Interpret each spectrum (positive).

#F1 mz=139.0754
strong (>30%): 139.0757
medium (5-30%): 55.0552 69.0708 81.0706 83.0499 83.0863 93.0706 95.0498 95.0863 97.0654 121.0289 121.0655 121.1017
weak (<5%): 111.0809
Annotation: Ion formula C8H11O2+; adduct and structure open. Estimated probability 1.00. Eluted at 13.4 min.
Annotated peaks: 139.0757: precursor; 121.0655: C8H9O+ (loss of H2O); 111.0809: C7H11O+ (loss of CO); 97.0654: C6H9O+ (loss of C2H2O); 95.0863: C7H11+ (loss of CO2); 95.0498: C6H7O+ (loss of C2H4O); 93.0706: C7H9+ (loss of CH2O2); 83.0863: C6H11+ (loss of C2O2); 83.0499: C5H7O+ (loss of C3H4O); 81.0706: C6H9+ (loss of C2H2O2); 69.0708: C5H9+ (loss of C3H2O2); 55.0552: C4H7+ (loss of C4H4O2)

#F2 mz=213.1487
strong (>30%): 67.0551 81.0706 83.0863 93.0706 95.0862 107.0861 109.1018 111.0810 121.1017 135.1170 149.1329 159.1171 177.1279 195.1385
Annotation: Ion formula C12H21O3+; adduct and structure open. Estimated probability 1.00. Eluted at 13.4 min.
Annotated peaks: 195.1385: C12H19O2+ (loss of H2O); 177.1279: C12H17O+ (loss of 2 H2O); 159.1171: C12H15+ (loss of 3 H2O); 149.1329: C11H17+ (loss of CH2O2 + H2O); 135.1170: C10H15+ (loss of C2H6O3); 121.1017: C9H13+ (loss of C3H8O3); 111.0810: C7H11O+ (loss of C5H10O2); 109.1018: C8H13+ (loss of C4H8O3); 107.0861: C8H11+ (loss of C4H10O3); 95.0862: C7H11+ (loss of C5H10O3); 93.0706: C7H9+ (loss of C5H12O3); 83.0863: C6H11+ (loss of C6H10O3); 81.0706: C6H9+ (loss of C6H12O3); 67.0551: C5H7+ (loss of C7H14O3)

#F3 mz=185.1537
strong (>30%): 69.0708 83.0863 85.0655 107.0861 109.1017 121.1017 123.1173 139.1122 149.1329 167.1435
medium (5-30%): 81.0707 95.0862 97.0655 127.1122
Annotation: Likely formula C11H20O2 ([M+H]+, ion C11H21O2+). Estimated probability 0.96. Eluted at 13.4 min.
Annotated peaks: 167.1435: C11H19O+ (loss of H2O); 149.1329: C11H17+ (loss of 2 H2O); 139.1122: C9H15O+ (loss of C2H6O); 127.1122: C8H15O+ (loss of C3H6O); 123.1173: C9H15+ (loss of C2H6O2); 121.1017: C9H13+ (loss of C2H8O2); 109.1017: C8H13+ (loss of C3H8O2); 107.0861: C8H11+ (loss of C3H10O2); 97.0655: C6H9O+ (loss of C5H12O); 95.0862: C7H11+ (loss of C4H10O2); 85.0655: C5H9O+ (loss of C6H12O); 83.0863: C6H11+ (loss of C5H10O2); 81.0707: C6H9+ (loss of C5H12O2); 69.0708: C5H9+ (loss of C6H12O2)

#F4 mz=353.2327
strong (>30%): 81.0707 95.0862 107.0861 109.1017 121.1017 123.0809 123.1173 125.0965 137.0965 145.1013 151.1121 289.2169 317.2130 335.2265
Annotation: Ion formula C20H33O5+; adduct and structure open. Estimated probability 1.00. Eluted at 13.5 min.
Annotated peaks: 317.2130: C20H29O3+ (loss of 2 H2O); 289.2169: C19H29O2+ (loss of CH2O2 + H2O); 151.1121: C10H15O+; 145.1013: C11H13+; 137.0965: C9H13O+; 125.0965: C8H13O+; 123.1173: C9H15+; 123.0809: C8H11O+; 121.1017: C9H13+; 109.1017: C8H13+; 107.0861: C8H11+; 95.0862: C7H11+; 81.0707: C6H9+

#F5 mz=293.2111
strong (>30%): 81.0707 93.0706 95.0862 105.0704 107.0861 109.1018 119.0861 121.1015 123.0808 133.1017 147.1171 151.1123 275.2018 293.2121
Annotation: Ion formula C18H29O3+; adduct and structure open. Class: Fatty Acyls. Estimated probability 1.00. Eluted at 13.5 min.
Annotated peaks: 293.2121: precursor; 275.2018: C18H27O2+ (loss of H2O); 151.1123: C10H15O+ (loss of C8H14O2); 147.1171: C11H15+ (loss of C7H14O3); 133.1017: C10H13+ (loss of C8H16O3); 123.0808: C8H11O+ (loss of C10H18O2); 121.1015: C9H13+ (loss of C9H16O3); 119.0861: C9H11+ (loss of C9H18O3); 109.1018: C8H13+ (loss of C10H16O3); 107.0861: C8H11+ (loss of C10H18O3); 105.0704: C8H9+ (loss of C10H20O3); 95.0862: C7H11+ (loss of C11H18O3); 93.0706: C7H9+; 81.0707: C6H9+

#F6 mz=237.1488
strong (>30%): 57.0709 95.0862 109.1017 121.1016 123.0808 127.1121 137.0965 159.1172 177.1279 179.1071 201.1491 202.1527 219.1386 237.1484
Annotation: Ion formula C14H21O3+; adduct and structure open. Estimated probability 1.00. Eluted at 13.5 min.
Annotated peaks: 237.1484: precursor; 219.1386: C14H19O2+ (loss of H2O); 179.1071: C11H15O2+ (loss of C3H6O); 177.1279: C12H17O+ (loss of C2H4O2); 159.1172: C12H15+ (loss of C2H6O3); 137.0965: C9H13O+ (loss of C5H8O2); 127.1121: C8H15O+ (loss of C6H6O2); 123.0808: C8H11O+ (loss of C6H10O2); 121.1016: C9H13+ (loss of C5H8O3); 109.1017: C8H13+ (loss of C6H8O3); 95.0862: C7H11+ (loss of C7H10O3); 57.0709: C4H9+ (loss of C10H12O3)

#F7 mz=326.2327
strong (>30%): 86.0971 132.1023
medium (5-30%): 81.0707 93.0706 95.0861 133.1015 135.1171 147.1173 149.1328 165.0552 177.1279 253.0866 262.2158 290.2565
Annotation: Ion formula C18H32NO4+; adduct and structure open. Class: Carboxylic acids and derivatives. Estimated probability 1.00. Eluted at 13.5 min.
Chance of each structure for C18H31NO4 [M+H]+: 0.21 N-<9,10-dihydrojasmonoyl>-(S)-isoleucine, CCCCCC1C(=O)CCC1CC(=O)NC(C(=O)O)C(C)CC; 0.79 none of these
Annotated peaks: 177.1279: C12H17O+ (loss of C6H15NO3); 165.0552: C9H9O3+ (loss of C9H23NO); 149.1328: C11H17+ (loss of C7H15NO4); 147.1173: C11H15+ (loss of C7H17NO4); 135.1171: C10H15+ (loss of C8H17NO4); 133.1015: C10H13+ (loss of C8H19NO4); 132.1023: C6H14NO2+ (loss of C12H18O2); 95.0861: C7H11+; 93.0706: C7H9+; 86.0971: C5H12N+; 81.0707: C6H9+

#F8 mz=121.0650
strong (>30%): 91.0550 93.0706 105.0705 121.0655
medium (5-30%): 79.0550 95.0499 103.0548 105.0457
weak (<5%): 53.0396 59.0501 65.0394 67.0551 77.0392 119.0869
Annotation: Ion formula C8H9O+; adduct and structure open. Class: Benzene and substituted derivatives. Estimated probability 1.00. Eluted at 13.5 min.
Annotated peaks: 121.0655: precursor; 103.0548: C8H7+ (loss of H2O); 95.0499: C6H7O+ (loss of C2H2); 93.0706: C7H9+ (loss of CO); 91.0550: C7H7+ (loss of CH2O); 79.0550: C6H7+ (loss of C2H2O); 77.0392: C6H5+ (loss of C2H4O); 67.0551: C5H7+ (loss of C3H2O); 65.0394: C5H5+ (loss of C3H4O)

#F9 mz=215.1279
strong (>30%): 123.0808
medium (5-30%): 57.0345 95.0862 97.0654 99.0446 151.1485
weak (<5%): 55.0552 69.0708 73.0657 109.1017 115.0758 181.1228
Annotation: Likely formula C11H18O4 ([M+H]+, ion C11H19O4+). Estimated probability 0.91. Eluted at 13.4 min.
Annotated peaks: 123.0808: C8H11O+ (loss of C3H8O3); 109.1017: C8H13+ (loss of C3H6O4); 99.0446: C5H7O2+ (loss of C6H12O2); 97.0654: C6H9O+ (loss of C5H10O3); 95.0862: C7H11+ (loss of C4H8O4); 69.0708: C5H9+ (loss of C6H10O4); 57.0345: C3H5O+ (loss of C8H14O3)

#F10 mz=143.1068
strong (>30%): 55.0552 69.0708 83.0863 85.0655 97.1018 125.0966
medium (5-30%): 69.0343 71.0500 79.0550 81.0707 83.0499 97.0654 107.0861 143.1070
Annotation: Likely formula C8H14O2 ([M+H]+, ion C8H15O2+). Estimated probability 0.83. Eluted at 13.6 min.
Annotated peaks: 143.1070: precursor; 125.0966: C8H13O+ (loss of H2O); 107.0861: C8H11+ (loss of 2 H2O); 97.1018: C7H13+ (loss of CH2O2); 97.0654: C6H9O+ (loss of C2H6O); 85.0655: C5H9O+ (loss of C3H6O); 83.0863: C6H11+ (loss of C2H4O2); 83.0499: C5H7O+ (loss of C3H8O); 81.0707: C6H9+ (loss of C2H6O2); 79.0550: C6H7+ (loss of C2H8O2); 71.0500: C4H7O+ (loss of C4H8O); 69.0708: C5H9+ (loss of C3H6O2); 69.0343: C4H5O+ (loss of C4H10O); 55.0552: C4H7+ (loss of C4H8O2)

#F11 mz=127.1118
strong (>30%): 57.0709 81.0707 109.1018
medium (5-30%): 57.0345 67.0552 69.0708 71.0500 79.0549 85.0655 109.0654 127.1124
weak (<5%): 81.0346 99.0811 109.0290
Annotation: Ion formula C8H15O+; adduct and structure open. Estimated probability 1.00. Eluted at 13.5 min.
Annotated peaks: 127.1124: precursor; 109.1018: C8H13+ (loss of H2O); 85.0655: C5H9O+ (loss of C3H6); 81.0707: C6H9+ (loss of C2H6O); 79.0549: C6H7+ (loss of C2H8O); 71.0500: C4H7O+ (loss of C4H8); 69.0708: C5H9+ (loss of C3H6O); 67.0552: C5H7+ (loss of C3H8O); 57.0709: C4H9+ (loss of C4H6O); 57.0345: C3H5O+ (loss of C5H10)

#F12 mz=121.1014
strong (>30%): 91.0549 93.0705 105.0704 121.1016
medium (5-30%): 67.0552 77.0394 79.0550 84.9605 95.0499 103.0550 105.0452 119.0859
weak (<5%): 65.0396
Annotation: Ion formula C9H13+; adduct and structure open. Estimated probability 1.00. Eluted at 13.5 min.
Chance of each structure for C9H14O [M+H-H2O]+: 0.13 2-methylocta-3,5,7-trien-2-ol, C=CC=CC=CC(C)(C)O; 0.09 nona-3,5,7-trien-2-ol, CC=CC=CC=CC(C)O; 0.04 2,6-dimethylhept-5-en-3-yn-2-ol, CC(C)=CC#CC(C)(C)O; 0.74 none of these
Annotated peaks: 121.1016: precursor; 105.0704: C8H9+ (loss of CH4); 93.0705: C7H9+ (loss of C2H4); 91.0549: C7H7+ (loss of C2H6); 79.0550: C6H7+ (loss of C3H6); 77.0394: C6H5+ (loss of C3H8); 67.0552: C5H7+ (loss of C4H6)

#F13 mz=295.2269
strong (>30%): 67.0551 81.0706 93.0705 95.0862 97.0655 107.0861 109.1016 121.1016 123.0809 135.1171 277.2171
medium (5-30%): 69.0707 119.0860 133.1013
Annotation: Likely formula C18H30O3 ([M+H]+, ion C18H31O3+). Estimated probability 0.98. Eluted at 13.4 min.
Annotated peaks: 277.2171: C18H29O2+ (loss of H2O); 135.1171: C10H15+ (loss of C8H16O3); 133.1013: C10H13+ (loss of C8H18O3); 123.0809: C8H11O+ (loss of C10H20O2); 121.1016: C9H13+ (loss of C9H18O3); 119.0860: C9H11+ (loss of C9H20O3); 109.1016: C8H13+ (loss of C10H18O3); 107.0861: C8H11+ (loss of C10H20O3); 97.0655: C6H9O+ (loss of C12H22O2); 95.0862: C7H11+; 93.0705: C7H9+; 81.0706: C6H9+; 69.0707: C5H9+; 67.0551: C5H7+

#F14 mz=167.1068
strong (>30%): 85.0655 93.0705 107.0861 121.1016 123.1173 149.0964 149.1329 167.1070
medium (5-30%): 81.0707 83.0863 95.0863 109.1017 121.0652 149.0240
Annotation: Ion formula C10H15O2+; adduct and structure open. Estimated probability 1.00. Eluted at 13.6 min.
Annotated peaks: 167.1070: precursor; 149.0964: C10H13O+ (loss of H2O); 123.1173: C9H15+ (loss of CO2); 121.1016: C9H13+ (loss of CH2O2); 121.0652: C8H9O+ (loss of C2H6O); 109.1017: C8H13+ (loss of C2H2O2); 107.0861: C8H11+ (loss of C2H4O2); 95.0863: C7H11+ (loss of C3H4O2); 93.0705: C7H9+ (loss of C3H6O2); 85.0655: C5H9O+ (loss of C5H6O); 83.0863: C6H11+ (loss of C4H4O2); 81.0707: C6H9+ (loss of C4H6O2)

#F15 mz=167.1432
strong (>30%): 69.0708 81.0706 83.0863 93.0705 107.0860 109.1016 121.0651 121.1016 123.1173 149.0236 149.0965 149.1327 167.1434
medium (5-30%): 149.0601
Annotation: Ion formula C11H19O+; adduct and structure open. Estimated probability 1.00. Eluted at 13.4 min.
Annotated peaks: 167.1434: precursor; 149.1327: C11H17+ (loss of H2O); 123.1173: C9H15+ (loss of C2H4O); 121.1016: C9H13+ (loss of C2H6O); 109.1016: C8H13+ (loss of C3H6O); 107.0860: C8H11+ (loss of C3H8O); 93.0705: C7H9+ (loss of C4H10O); 83.0863: C6H11+ (loss of C5H8O); 81.0706: C6H9+ (loss of C5H10O); 69.0708: C5H9+ (loss of C6H10O)

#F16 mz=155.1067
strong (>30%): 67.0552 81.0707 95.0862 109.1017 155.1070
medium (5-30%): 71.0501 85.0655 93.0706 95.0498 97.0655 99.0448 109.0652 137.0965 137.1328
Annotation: Likely formula C9H14O2 ([M+H]+, ion C9H15O2+). Estimated probability 0.82. Eluted at 13.5 min.
Chance of each structure for C9H14O2 [M+H]+: 0.21 5-pent-1-enyloxolan-2-one, CCCC=CC1CCC(=O)O1; 0.79 none of these
Annotated peaks: 155.1070: precursor; 137.0965: C9H13O+ (loss of H2O); 109.1017: C8H13+ (loss of CH2O2); 109.0652: C7H9O+ (loss of C2H6O); 99.0448: C5H7O2+ (loss of C4H8); 97.0655: C6H9O+ (loss of C3H6O); 95.0862: C7H11+ (loss of C2H4O2); 95.0498: C6H7O+ (loss of C3H8O); 93.0706: C7H9+ (loss of C2H6O2); 85.0655: C5H9O+ (loss of C4H6O); 81.0707: C6H9+ (loss of C3H6O2); 71.0501: C4H7O+ (loss of C5H8O); 67.0552: C5H7+ (loss of C4H8O2)

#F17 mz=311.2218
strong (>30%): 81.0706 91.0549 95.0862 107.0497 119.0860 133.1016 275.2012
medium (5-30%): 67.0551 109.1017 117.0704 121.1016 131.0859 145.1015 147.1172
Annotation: Ion formula C18H31O4+; adduct and structure open. Class: Fatty Acyls. Estimated probability 1.00. Eluted at 13.6 min.
Annotated peaks: 275.2012: C18H27O2+ (loss of 2 H2O); 147.1172: C11H15+ (loss of C7H16O4); 145.1015: C11H13+ (loss of C7H18O4); 133.1016: C10H13+ (loss of C8H18O4); 131.0859: C10H11+ (loss of C8H20O4); 121.1016: C9H13+ (loss of C9H18O4); 119.0860: C9H11+ (loss of C9H20O4); 117.0704: C9H9+ (loss of C9H22O4); 109.1017: C8H13+; 107.0497: C7H7O+; 95.0862: C7H11+; 91.0549: C7H7+; 81.0706: C6H9+; 67.0551: C5H7+

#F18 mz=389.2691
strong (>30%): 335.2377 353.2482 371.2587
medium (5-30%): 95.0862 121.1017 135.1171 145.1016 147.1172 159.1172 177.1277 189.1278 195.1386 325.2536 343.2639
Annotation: Ion formula C24H37O4+; adduct and structure open. Class: Steroids and steroid derivatives. Estimated probability 1.00. Eluted at 13.5 min.
Chance of each structure: 0.30 CC(CCC(=O)O)C1CCC2C3C(=O)C(O)C4CC(O)CCC4(C)C3CCC12C as [M+H-H2O]+; 0.07 9(11),(5beta)-Cholenic acid-3alpha-ol-12-one, CC(CCC(=O)O)C1CCC2C3CCC4CC(O)CCC4(C)C3=CC(=O)C12C as [M+H]+; 0.05 3beta-Hydroxy-11-oxo-5beta-chol-8-en-24-oic Acid, CC(CCC(=O)O)C1CCC2C3=C(C(=O)CC21C)C1(C)CCC(O)CC1CC3 as [M+H]+; 0.04 3,6-Diketocholanic acid, CC(CCC(=O)O)C1CCC2C3CC(=O)C4CC(=O)CCC4(C)C3CCC12C as [M+H]+; 0.54 none of these
Annotated peaks: 371.2587: C24H35O3+ (loss of H2O); 353.2482: C24H33O2+ (loss of 2 H2O); 343.2639: C23H35O2+ (loss of CH2O2); 335.2377: C24H31O+ (loss of 3 H2O); 325.2536: C23H33O+ (loss of CH2O2 + H2O); 195.1386: C12H19O2+ (loss of C12H18O2); 189.1278: C13H17O+; 177.1277: C12H17O+; 159.1172: C12H15+; 147.1172: C11H15+; 145.1016: C11H13+; 135.1171: C10H15+; 121.1017: C9H13+; 95.0862: C7H11+

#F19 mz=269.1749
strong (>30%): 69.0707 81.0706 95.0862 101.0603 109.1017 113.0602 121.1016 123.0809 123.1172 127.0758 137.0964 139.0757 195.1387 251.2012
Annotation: Ion formula C15H25O4+; adduct and structure open. Estimated probability 0.99. Eluted at 13.5 min.
Annotated peaks: 195.1387: C12H19O2+ (loss of C3H6O2); 139.0757: C8H11O2+ (loss of C7H14O2); 137.0964: C9H13O+ (loss of C6H12O3); 127.0758: C7H11O2+ (loss of C8H14O2); 123.1172: C9H15+ (loss of C6H10O4); 123.0809: C8H11O+ (loss of C7H14O3); 121.1016: C9H13+ (loss of C6H12O4); 113.0602: C6H9O2+ (loss of C9H16O2); 109.1017: C8H13+ (loss of C7H12O4); 101.0603: C5H9O2+ (loss of C10H16O2); 95.0862: C7H11+ (loss of C8H14O4); 81.0706: C6H9+ (loss of C9H16O4); 69.0707: C5H9+

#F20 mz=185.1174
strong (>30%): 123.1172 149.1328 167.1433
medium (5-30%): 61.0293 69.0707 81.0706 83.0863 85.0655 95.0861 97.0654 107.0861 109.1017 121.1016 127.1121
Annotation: Ion formula C10H17O3+; adduct and structure open. Estimated probability 0.99. Eluted at 13.5 min.
Annotated peaks: 127.1121: C8H15O+ (loss of C2H2O2); 123.1172: C9H15+ (loss of CH2O3); 121.1016: C9H13+ (loss of CH2O2 + H2O); 109.1017: C8H13+ (loss of C2H4O3); 107.0861: C8H11+ (loss of C2H6O3); 97.0654: C6H9O+ (loss of C4H8O2); 95.0861: C7H11+ (loss of C3H6O3); 85.0655: C5H9O+ (loss of C5H8O2); 83.0863: C6H11+ (loss of C4H6O3); 81.0706: C6H9+ (loss of C4H8O3); 69.0707: C5H9+ (loss of C5H8O3); 61.0293: C2H5O2+ (loss of C8H12O)

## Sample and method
Species: Mus musculus
Instrument: Q-Exactive
Study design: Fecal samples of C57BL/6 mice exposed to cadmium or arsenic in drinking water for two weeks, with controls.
Strain: C57BL/6
Time: 2 weeks exposure
Medium: drinking water
Method: nanoLC Q-Exactive positive DDA
Material: feces
Project: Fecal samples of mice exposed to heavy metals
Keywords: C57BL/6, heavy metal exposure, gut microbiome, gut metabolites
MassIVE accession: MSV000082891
